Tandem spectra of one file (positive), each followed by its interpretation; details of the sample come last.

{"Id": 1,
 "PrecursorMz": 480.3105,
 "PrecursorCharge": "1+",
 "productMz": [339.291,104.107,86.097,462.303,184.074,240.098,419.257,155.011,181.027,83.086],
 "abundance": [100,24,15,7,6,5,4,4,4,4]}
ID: The ion is C23H47NO7P+. Observed at 1.7 min.
Peak assignments: 419.257 C21H40O6P+ (loss of C2H7NO); 339.291 C21H39O3+ (loss of C2H8NO4P); 184.074 C5H15NO4P+; 181.027 C5H10O5P+; 155.011 C3H8O5P+; 104.107 C5H14NO+; 86.097 C5H12N+

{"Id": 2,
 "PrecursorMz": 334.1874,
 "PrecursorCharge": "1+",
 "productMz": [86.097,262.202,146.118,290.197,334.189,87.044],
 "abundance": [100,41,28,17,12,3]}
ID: Best ion formula, uncertain: C15H28NO7+. Observed at 0.4 min.
Peak assignments: 334.189 precursor; 290.197 C14H28NO5+ (loss of CO2); 262.202 C13H28NO4+ (loss of C2O3); 146.118 C7H16NO2+ (loss of C8H12O5); 86.097 C5H12N+

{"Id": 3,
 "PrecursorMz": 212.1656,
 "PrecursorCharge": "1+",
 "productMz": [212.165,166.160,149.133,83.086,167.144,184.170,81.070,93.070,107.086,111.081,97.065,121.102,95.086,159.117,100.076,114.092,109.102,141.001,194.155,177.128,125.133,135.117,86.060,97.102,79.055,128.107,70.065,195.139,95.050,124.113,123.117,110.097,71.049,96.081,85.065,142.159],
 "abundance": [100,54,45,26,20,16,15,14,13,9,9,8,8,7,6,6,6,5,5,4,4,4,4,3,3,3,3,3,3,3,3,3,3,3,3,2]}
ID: The ion is C12H22NO2+. Observed at 0.5 min.
Peak assignments: 212.165 precursor; 195.139 C12H19O2+ (loss of NH3); 194.155 C12H20NO+ (loss of H2O); 184.170 C11H22NO+ (loss of CO); 177.128 C12H17O+ (loss of H2O + NH3); 167.144 C11H19O+ (loss of CH3NO); 166.160 C11H20N+ (loss of CH2O2); 159.117 C12H15+ (loss of 2 H2O + NH3); 149.133 C11H17+ (loss of CH5NO2); 135.117 C10H15+ (loss of C2H7NO2); 128.107 C7H14NO+ (loss of C5H8O); 125.133 C9H17+ (loss of C3H5NO2); 124.113 C8H14N+ (loss of C4H8O2); 123.117 C9H15+ (loss of C3H7NO2); 121.102 C9H13+ (loss of C3H9NO2); 114.092 C6H12NO+ (loss of C6H10O); 111.081 C7H11O+ (loss of C5H11NO); 110.097 C7H12N+ (loss of C5H10O2); 109.102 C8H13+ (loss of C4H9NO2); 107.086 C8H11+ (loss of C4H11NO2); 100.076 C5H10NO+ (loss of C7H12O); 97.102 C7H13+ (loss of C5H9NO2); 97.065 C6H9O+ (loss of C6H13NO); 96.081 C6H10N+ (loss of C6H12O2); 95.086 C7H11+ (loss of C5H11NO2); 95.050 C6H7O+ (loss of C6H15NO); 93.070 C7H9+ (loss of C5H13NO2); 86.060 C4H8NO+ (loss of C8H14O); 85.065 C5H9O+ (loss of C7H13NO); 83.086 C6H11+ (loss of C6H11NO2); 81.070 C6H9+ (loss of C6H13NO2); 79.055 C6H7+ (loss of C6H15NO2); 71.049 C4H7O+ (loss of C8H15NO); 70.065 C4H8N+ (loss of C8H14O2)

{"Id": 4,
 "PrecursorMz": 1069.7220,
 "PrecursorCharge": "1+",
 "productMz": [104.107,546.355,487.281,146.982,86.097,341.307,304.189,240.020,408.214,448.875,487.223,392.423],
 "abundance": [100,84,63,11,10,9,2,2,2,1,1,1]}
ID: The ion is C52H108N2NaO14P2+. Likely class: Glycerophospholipids. Observed at 2.2 min.
Peak assignments: 146.982 C2H5NaO4P+; 104.107 C5H14NO+; 86.097 C5H12N+

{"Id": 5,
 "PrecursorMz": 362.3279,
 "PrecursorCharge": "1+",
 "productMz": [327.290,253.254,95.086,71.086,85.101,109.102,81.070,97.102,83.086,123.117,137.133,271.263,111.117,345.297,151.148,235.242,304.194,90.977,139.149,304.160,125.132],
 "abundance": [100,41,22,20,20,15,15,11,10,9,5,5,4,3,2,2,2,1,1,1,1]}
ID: Level 3: C20H40O4 | [M+NH4]+ | MG 17:0 or isomer. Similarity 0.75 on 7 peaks. Observed at 3.1 min.
Peak assignments: 327.290 C20H39O3+ (loss of H2O + NH3); 123.117 C9H15+; 95.086 C7H11+; 85.101 C6H13+; 83.086 C6H11+; 81.070 C6H9+; 71.086 C5H11+

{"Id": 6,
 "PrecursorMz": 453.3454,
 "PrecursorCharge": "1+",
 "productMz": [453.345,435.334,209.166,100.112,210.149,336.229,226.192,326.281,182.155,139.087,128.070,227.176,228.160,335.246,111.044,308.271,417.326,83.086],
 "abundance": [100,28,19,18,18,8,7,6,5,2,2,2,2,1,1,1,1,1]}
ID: The ion is C24H45N4O4+. Observed at 0.4 min.
Peak assignments: 453.345 precursor; 435.334 C24H43N4O3+ (loss of H2O); 336.229 C18H30N3O3+ (loss of C6H15NO); 335.246 C18H31N4O2+ (loss of C6H14O2); 326.281 C18H36N3O2+ (loss of C6H9NO2); 228.160 C12H22NO3+; 227.176 C12H23N2O2+; 226.192 C12H24N3O+; 210.149 C12H20NO2+; 209.166 C12H21N2O+; 182.155 C11H20NO+; 139.087 C7H11N2O+; 128.070 C6H10NO2+; 100.112 C6H14N+

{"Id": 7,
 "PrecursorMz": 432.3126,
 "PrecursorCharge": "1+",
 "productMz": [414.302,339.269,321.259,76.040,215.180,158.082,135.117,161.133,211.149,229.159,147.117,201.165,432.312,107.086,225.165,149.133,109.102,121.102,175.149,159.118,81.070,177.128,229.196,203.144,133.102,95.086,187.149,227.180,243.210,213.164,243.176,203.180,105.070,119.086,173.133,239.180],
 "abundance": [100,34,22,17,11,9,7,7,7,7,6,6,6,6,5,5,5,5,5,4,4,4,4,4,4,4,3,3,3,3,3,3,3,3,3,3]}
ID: The ion is C26H42NO4+. May be an in-source fragment. Observed at 0.6 min.
Peak assignments: 432.312 precursor; 414.302 C26H40NO3+ (loss of H2O); 339.269 C24H35O+ (loss of C2H7NO3); 321.259 C24H33+ (loss of C2H9NO4); 229.159 C16H21O+; 225.165 C17H21+; 215.180 C16H23+; 211.149 C16H19+; 201.165 C15H21+; 175.149 C13H19+; 161.133 C12H17+; 159.118 C12H15+; 158.082 C7H12NO3+; 149.133 C11H17+; 147.117 C11H15+; 135.117 C10H15+; 121.102 C9H13+; 109.102 C8H13+; 107.086 C8H11+; 81.070 C6H9+; 76.040 C2H6NO2+

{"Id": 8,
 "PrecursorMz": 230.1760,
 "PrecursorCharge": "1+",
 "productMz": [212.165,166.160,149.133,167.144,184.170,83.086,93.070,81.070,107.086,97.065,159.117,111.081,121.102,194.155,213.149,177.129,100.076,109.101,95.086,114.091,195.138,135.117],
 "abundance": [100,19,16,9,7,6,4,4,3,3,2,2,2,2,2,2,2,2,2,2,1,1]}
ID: Ion C12H24NO3+, likely [M+H]+ of C12H23NO3; structure open. Likely class: Fatty Acyls. Observed at 0.5 min.
Chance of each structure for C12H23NO3 [M+H]+: 12-amino-12-oxododecanoic acid, NC(=O)CCCCCCCCCCC(=O)O (in silico) (21%); not listed (79%)
Peak assignments: 212.165 C12H22NO2+ (loss of H2O); 184.170 C11H22NO+ (loss of CH2O2); 167.144 C11H19O+ (loss of CH5NO2); 166.160 C11H20N+ (loss of CH2O2 + H2O); 149.133 C11H17+ (loss of CH7NO3); 83.086 C6H11+ (loss of C6H13NO3)

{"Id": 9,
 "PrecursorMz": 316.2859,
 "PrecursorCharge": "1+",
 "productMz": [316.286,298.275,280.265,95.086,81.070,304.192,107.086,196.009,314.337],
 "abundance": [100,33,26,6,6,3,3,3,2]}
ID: The ion is C18H38NO3+. Observed at 1.0 min.
Chance of each structure for C18H37NO3 [M+H]+: Prosopine, CC(O)CCCCCCCCCCC1CCC(O)C(CO)N1 (11%); CC1NC(CCCCCCCCCCC(O)CO)CCC1O (4%); 16-(2-hydroxyethylamino)hexadecanoic acid, O=C(O)CCCCCCCCCCCCCCCNCCO (4%); not listed (81%)
Peak assignments: 316.286 precursor; 298.275 C18H36NO2+ (loss of H2O); 280.265 C18H34NO+ (loss of 2 H2O); 107.086 C8H11+; 95.086 C7H11+; 81.070 C6H9+

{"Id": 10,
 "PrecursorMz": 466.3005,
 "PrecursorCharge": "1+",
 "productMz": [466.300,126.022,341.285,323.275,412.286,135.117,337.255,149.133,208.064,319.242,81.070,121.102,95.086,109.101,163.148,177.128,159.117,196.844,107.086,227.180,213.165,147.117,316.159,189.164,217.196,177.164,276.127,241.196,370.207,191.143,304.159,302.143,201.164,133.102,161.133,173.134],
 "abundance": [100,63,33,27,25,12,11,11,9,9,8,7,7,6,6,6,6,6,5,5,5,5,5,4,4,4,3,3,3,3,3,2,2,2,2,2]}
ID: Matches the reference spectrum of Taurolithocholic acid. Formula C26H45NO5S, ion [M+H-H2O]+, structure CC(CCC(O)=NCCS(=O)(=O)O)C1CCC2C3CCC4CC(O)CCC4(C)C3CCC12C. Observed at 0.6 min.
Peak assignments: 466.300 precursor; 341.285 C24H37O+ (loss of C2H7NO3S); 323.275 C24H35+ (loss of C2H9NO4S); 316.159 C15H26NO4S+ (loss of C11H18); 302.143 C14H24NO4S+ (loss of C12H20); 276.127 C12H22NO4S+ (loss of C14H22); 241.196 C18H25+; 227.180 C17H23+; 217.196 C16H25+; 213.165 C16H21+; 208.064 C7H14NO4S+ from *C(C)CCC(O)=NCCS(=O)(=O)O; 201.164 C15H21+; 191.143 C13H19O+; 189.164 C14H21+; 177.164 C13H21+; 177.128 C12H17O+; 163.148 C12H19+; 161.133 C12H17+; 159.117 C12H15+; 149.133 C11H17+; 147.117 C11H15+; 135.117 C10H15+; 133.102 C10H13+; 126.022 C2H8NO3S+; 121.102 C9H13+; 109.101 C8H13+; 107.086 C8H11+; 95.086 C7H11+; 81.070 C6H9+

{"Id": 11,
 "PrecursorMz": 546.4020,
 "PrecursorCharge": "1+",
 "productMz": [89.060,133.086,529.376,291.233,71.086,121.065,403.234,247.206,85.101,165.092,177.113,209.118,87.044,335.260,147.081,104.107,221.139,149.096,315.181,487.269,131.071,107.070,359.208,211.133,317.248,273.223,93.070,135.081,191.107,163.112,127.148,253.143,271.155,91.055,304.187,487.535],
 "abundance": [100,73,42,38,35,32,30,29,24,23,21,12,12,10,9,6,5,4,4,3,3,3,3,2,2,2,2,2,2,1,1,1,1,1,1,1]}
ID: The ion is C29H56NO8+. Likely class: Benzene and substituted derivatives. Observed at 1.6 min.
Peak assignments: 529.376 C29H53O8+ (loss of NH3); 403.234 C20H35O8+ (loss of C9H21N); 291.233 C19H31O2+; 247.206 C17H27O+; 209.118 C12H17O3+; 165.092 C10H13O2+; 149.096 C10H13O+; 147.081 C10H11O+; 121.065 C8H9O+; 87.044 C4H7O2+; 85.101 C6H13+; 71.086 C5H11+

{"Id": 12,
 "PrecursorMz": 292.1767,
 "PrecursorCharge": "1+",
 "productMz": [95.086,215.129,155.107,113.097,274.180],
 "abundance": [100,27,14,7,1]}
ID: Ion C13H26NO6+, likely [M+NH4]+ of C13H22O6; structure open. Observed at 0.6 min.
Peak assignments: 215.129 C11H19O4+ (loss of C2H7NO2); 155.107 C9H15O2+ (loss of C4H11NO4); 113.097 C7H13O+ (loss of C6H13NO5); 95.086 C7H11+ (loss of C6H15NO6)

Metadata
Source: Homo sapiens
Mass spectrometer: Thermo Q Exactive Plus Orbitrap
Study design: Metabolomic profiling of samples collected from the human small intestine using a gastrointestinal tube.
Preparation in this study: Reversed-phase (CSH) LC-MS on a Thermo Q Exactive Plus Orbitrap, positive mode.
Data set: ST001794 GI tube dataset CSHpos
